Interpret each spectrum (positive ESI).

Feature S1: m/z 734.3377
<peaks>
- 105.0339 100 C7H5O+
- 109.1015 21 C8H13+
- 207.1170 11 C16H15+
- 211.1118 13 C15H15O+
- 221.1328 12 C17H17+
- 225.1273 13 C16H17O+
- 249.1638 23 C19H21+
- 267.1741 34 C19H23O+
- 277.1585 36 C20H21O+
- 295.1691 73 C20H23O2+
- 313.1796 38 C20H25O3+
- 337.1791 12
- 355.1902 25 C22H27O4+
- 373.2008 15 C22H29O5+
</peaks>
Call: Ion C37H52NO14+, likely [M+NH4]+ of C37H48O14; structure open. tR 11.8 min.

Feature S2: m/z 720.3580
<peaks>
- 105.0338 100 C7H5O+
- 161.0961 15 C11H13O+
- 183.1170 15 C14H15+
- 189.0913 15 C12H13O2+
- 211.1119 20 C15H15O+
- 217.0860 19 C13H13O3+
- 249.1636 17 C19H21+
- 267.1743 30 C19H23O+
- 277.1589 20 C20H21O+
- 295.1683 51
- 312.0618 15
- 313.1792 79
- 331.1904 16 C20H27O4+
- 373.2013 22 C22H29O5+
</peaks>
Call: Ion C37H54NO13+, likely [M+NH4]+ of C37H50O13; structure open. tR 11.2 min.

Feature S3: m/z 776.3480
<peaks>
- 105.0338 90 C7H5O+
- 207.1167 11 C16H15+
- 221.1322 15 C17H17+
- 225.1272 14 C16H17O+
- 249.1636 33 C19H21+
- 259.1480 12 C20H19+
- 267.1740 37 C19H23O+
- 277.1585 73 C20H21O+
- 295.1690 100 C20H23O2+
- 313.1794 40 C20H25O3+
- 337.1795 24 C22H25O3+
- 355.1900 28 C22H27O4+
- 397.2007 14 C24H29O5+
- 415.2114 11 C24H31O6+
</peaks>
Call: Ion C39H54NO15+, likely [M+NH4]+ of C39H50O15; structure open. tR 12.1 min.

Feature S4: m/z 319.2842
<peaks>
- 85.1018 14 C6H13+
- 89.0603 100
- 107.0710 5 C4H11O3+
- 133.0861 21
- 151.0965 36 C6H15O4+ loss of C12H24
- 312.0275 4
</peaks>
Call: Tentative: Triethylene Glycol Monododecyl Ether (C18H38O4, [M+H]+), CCCCCCCCCCCCOCCOCCOCCO, or a close isomer. Chain isomers are possible. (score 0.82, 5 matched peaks). tR 12.8 min.

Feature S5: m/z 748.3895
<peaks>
- 105.0339 100 C7H5O+
- 161.0963 13 C11H13O+
- 189.0912 15 C12H13O2+
- 211.1121 15 C15H15O+
- 211.1483 13 C16H19+
- 217.0865 14 C13H13O3+
- 221.1331 13 C17H17+
- 225.1279 14 C16H17O+
- 249.1638 19 C19H21+
- 267.1748 27 C19H23O+
- 277.1589 17 C20H21O+
- 285.1851 19 C19H25O2+
- 295.1696 49 C20H23O2+
- 313.1796 67 C20H25O3+
</peaks>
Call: Ion C39H58NO13+, likely [M+NH4]+ of C39H54O13; structure open. tR 11.8 min.

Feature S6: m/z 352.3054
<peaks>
- 85.1017 12 C6H13+
- 89.0602 75
- 107.0707 7 C4H11O3+
- 133.0860 46
- 151.0963 9 C6H15O4+
- 177.1121 9
- 195.1227 100 C8H19O5+ loss of C10H23N
- 335.2791 20 C18H39O5+ loss of NH3
</peaks>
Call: Ion C18H42NO5+, likely [M+NH4]+ of C18H38O5; structure open. Class: Organooxygen compounds. tR 12.2 min.
Chance of each structure for C18H38O5 [M+NH4]+: 37% 2-[2-[2-(2-decoxyethoxy)ethoxy]ethoxy]ethanol, CCCCCCCCCCOCCOCCOCCOCCO | 5% 2-[2-[2-[2-(8-methylnonoxy)ethoxy]ethoxy]ethoxy]ethanol, CC(C)CCCCCCCOCCOCCOCCOCCO | 58% not listed

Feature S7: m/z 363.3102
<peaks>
- 78.0085 6
- 78.0122 6
- 85.1017 9 C6H13+
- 89.0603 100
- 133.0859 38
- 177.1122 7
- 195.1231 23 C8H19O5+ loss of C12H24
- 312.0127 7
- 312.0435 8
- 312.0735 5
- 363.3091 9 C20H43O5+ precursor
</peaks>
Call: Ion C20H43O5+, likely [M+H]+ of C20H42O5; structure open. Class: Organooxygen compounds. tR 12.8 min.
Chance of each structure for C20H42O5 [M+H]+: 30% 3,6,9,12-Tetraoxatetracosan-1-ol, CCCCCCCCCCCCOCCOCCOCCOCCO | 8% 2-[2-[2-(2-dodecan-2-yloxyethoxy)ethoxy]ethoxy]ethanol, CCCCCCCCCCC(C)OCCOCCOCCOCCO | 62% not listed

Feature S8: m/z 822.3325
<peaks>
- 95.0495 10 C6H7O+
- 105.0339 100 C7H5O+
- 106.0291 45 C6H4NO+
- 124.0395 85 C6H6NO2+
- 221.1325 10 C17H17+
- 249.1638 17 C19H21+
- 259.1475 9
- 267.1740 15 C19H23O+
- 277.1586 41 C20H21O+
- 295.1691 40 C20H23O2+
- 313.1798 12 C20H25O3+
- 337.1804 7 C22H25O3+
- 418.2017 9 C26H28NO4+
- 538.2443 7 C30H36NO8+
</peaks>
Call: Ion C43H52NO15+, likely [M+H]+ of C43H51NO15; structure open. tR 12.2 min.

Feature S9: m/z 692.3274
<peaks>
- 105.0339 100 C7H5O+
- 161.0963 12 C11H13O+
- 183.1171 11 C14H15+
- 211.1116 14 C15H15O+
- 225.1272 13 C16H17O+
- 249.1636 16 C19H21+
- 253.1579 10
- 267.1743 30 C19H23O+
- 277.1588 22 C20H21O+
- 285.1852 15 C19H25O2+
- 295.1692 62 C20H23O2+
- 313.1796 39 C20H25O3+
- 355.1898 18 C22H27O4+
- 373.2012 20 C22H29O5+
</peaks>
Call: Ion C35H50NO13+, likely [M+NH4]+ of C35H46O13; structure open. Class: Prenol lipids. tR 11.7 min.

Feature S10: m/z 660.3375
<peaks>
- 105.0339 33 C7H5O+
- 121.0649 11 C8H9O+
- 137.0600 9 C8H9O2+
- 159.1168 27 C12H15+
- 171.1169 32 C13H15+
- 175.1116 21 C12H15O+
- 187.1116 20 C13H15O+
- 262.1354 12 C19H18O+•
- 267.1740 14 C19H23O+
- 277.1586 100 C20H21O+
- 295.1692 92 C20H23O2+
- 313.1797 19 C20H25O3+
- 477.2260 9
- 495.2369 8 C29H35O7+ loss of C6H15NO4
</peaks>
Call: Ion C35H50NO11+, likely [M+NH4]+ of C35H46O11; structure open. tR 11.8 min.

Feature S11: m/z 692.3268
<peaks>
- 105.0339 100 C7H5O+
- 161.0962 11 C11H13O+
- 183.1172 10 C14H15+
- 189.0906 11 C12H13O2+
- 217.0855 10
- 225.1277 14 C16H17O+
- 249.1639 13 C19H21+
- 267.1741 26 C19H23O+
- 277.1582 15 C20H21O+
- 285.1848 15 C19H25O2+
- 295.1691 46 C20H23O2+
- 313.1797 44 C20H25O3+
- 331.1902 13 C20H27O4+
- 373.2011 13 C22H29O5+
</peaks>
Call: Ion C35H50NO13+, likely [M+NH4]+ of C35H46O13; structure open. Class: Prenol lipids. tR 11.2 min.

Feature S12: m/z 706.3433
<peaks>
- 105.0338 100 C7H5O+
- 137.0234 12 C7H5O3+
- 194.0817 14 C10H12NO3+
- 211.1128 16 C15H15O+
- 217.0858 15 C13H13O3+
- 225.1280 14 C16H17O+
- 249.1643 18 C19H21+
- 267.1743 29 C19H23O+
- 277.1581 19
- 285.1850 14 C19H25O2+
- 295.1691 53 C20H23O2+
- 312.0074 12
- 313.1796 43 C20H25O3+
- 331.1911 13 C20H27O4+
</peaks>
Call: Ion C36H52NO13+, likely [M+NH4]+ of C36H48O13; structure open. tR 11.6 min.

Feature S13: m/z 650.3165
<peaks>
- 105.0339 100 C7H5O+
- 161.0965 16 C11H13O+
- 183.1162 15
- 211.1123 17 C15H15O+
- 225.1269 16
- 249.1643 15 C19H21+
- 253.1573 14
- 267.1743 35 C19H23O+
- 277.1582 16
- 285.1851 23 C19H25O2+
- 295.1690 42 C20H23O2+
- 313.1795 53 C20H25O3+
- 331.1905 42 C20H27O4+
- 373.2000 14
</peaks>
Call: Ion C33H48NO12+, likely [M+NH4]+ of C33H44O12; structure open. Class: Prenol lipids. tR 11.2 min.

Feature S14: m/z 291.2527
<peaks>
- 78.0020 4
- 85.1017 19 C6H13+
- 89.0603 100
- 107.0707 6 C4H11O3+ loss of C12H24O
- 133.0862 13
- 151.0965 64 C6H15O4+ loss of C10H20
</peaks>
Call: Ion C16H35O4+, likely [M+H]+ of C16H34O4; structure open. Class: Organooxygen compounds. tR 12.2 min.
Chance of each structure for C16H34O4 [M+H]+: 30% 2-[2-(2-decoxyethoxy)ethoxy]ethanol, CCCCCCCCCCOCCOCCOCCO | 16% 2-[2-[2-(8-methylnonoxy)ethoxy]ethoxy]ethanol, CC(C)CCCCCCCOCCOCCOCCO | 6% 2-[2-[2-(7-methylnonoxy)ethoxy]ethoxy]ethanol, CCC(C)CCCCCCOCCOCCOCCO | 6% 2-[2-[2-(3-methylnonoxy)ethoxy]ethoxy]ethanol, CCCCCCC(C)CCOCCOCCOCCO | 42% not listed

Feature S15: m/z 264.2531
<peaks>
- 78.0025 5
- 85.1019 23 C6H13+ loss of C8H21NO3
- 89.0603 68
- 107.0706 100 C4H11O3+ loss of C10H23N
- 223.0627 12
- 225.0428 19
- 247.2263 5 C14H31O3+ loss of NH3
</peaks>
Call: Ion C14H34NO3+, likely [M+NH4]+ of C14H30O3; structure open. Class: Organooxygen compounds. tR 12.2 min.
Chance of each structure for C14H30O3 [M+NH4]+: 30% 2-(2-decoxyethoxy)ethanol, CCCCCCCCCCOCCOCCO | 7% 2-[2-(8-methylnonoxy)ethoxy]ethanol, CC(C)CCCCCCCOCCOCCO | 63% not listed

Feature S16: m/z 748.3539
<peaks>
- 105.0338 100 C7H5O+
- 109.1016 19 C8H13+
- 171.1173 12 C13H15+
- 187.1121 11 C13H15O+
- 221.1325 13 C17H17+
- 225.1271 15 C16H17O+
- 249.1645 18 C19H21+
- 267.1743 34 C19H23O+
- 277.1587 32 C20H21O+
- 285.1846 13 C19H25O2+
- 295.1692 81 C20H23O2+
- 313.1798 33 C20H25O3+
- 355.1900 27 C22H27O4+
- 373.2007 13 C22H29O5+
</peaks>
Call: Ion C38H54NO14+, likely [M+NH4]+ of C38H50O14; structure open. tR 12.0 min.

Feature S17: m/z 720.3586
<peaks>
- 105.0339 100 C7H5O+
- 161.0961 13 C11H13O+
- 189.0910 13 C12H13O2+
- 197.1326 11 C15H17+
- 211.1118 14 C15H15O+
- 217.0857 11 C13H13O3+
- 225.1273 12 C16H17O+
- 249.1636 16 C19H21+
- 267.1741 29 C19H23O+
- 277.1587 18 C20H21O+
- 285.1841 15
- 295.1690 53 C20H23O2+
- 313.1796 53 C20H25O3+
- 331.1898 12 C20H27O4+
</peaks>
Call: Ion C37H54NO13+, likely [M+NH4]+ of C37H50O13; structure open. tR 11.8 min.

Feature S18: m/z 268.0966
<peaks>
- 152.0571 1
- 184.1120 5 C13H14N+ loss of C3O3
- 212.1070 14 C14H14NO+ loss of C2O2
- 212.1274 1
- 240.1021 2 C15H14NO2+ loss of CO
- 268.0968 100 C16H14NO3+ precursor
</peaks>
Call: The ion is C16H14NO3+. Class: Coumarins and derivatives. tR 11.4 min.
Chance of each structure: 30% Coumarin 343, O=C(O)c1cc2cc3c4c(c2oc1=O)CCCN4CCC3 as [M+H-H2O]+ | 4% Cc1cc(=O)oc2c1c(=O)n1c3c(cccc23)CCC1 as [M+H]+ | 66% not listed

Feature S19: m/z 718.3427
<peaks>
- 81.0705 5 C6H9+
- 105.0339 26 C7H5O+
- 105.0702 6 C8H9+
- 121.0650 8 C8H9O+
- 159.1169 16 C12H15+
- 171.1168 15 C13H15+
- 223.1478 4 C17H19+
- 246.1403 16 C19H18+•
- 251.1793 9 C19H23+
- 261.1637 100 C20H21+
- 279.1742 64 C20H23O+
- 297.1849 7 C20H25O2+
- 321.1849 6 C22H25O2+
- 461.2321 14 C29H33O5+
</peaks>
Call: Ion C37H52NO13+, likely [M+NH4]+ of C37H48O13; structure open. Class: Prenol lipids. tR 12.2 min.

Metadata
Mass spectrometer: Q Exactive
Preparation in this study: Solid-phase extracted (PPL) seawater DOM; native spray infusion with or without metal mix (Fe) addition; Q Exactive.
This injection: method: native electrospray, Q Exactive; run type: standard
Data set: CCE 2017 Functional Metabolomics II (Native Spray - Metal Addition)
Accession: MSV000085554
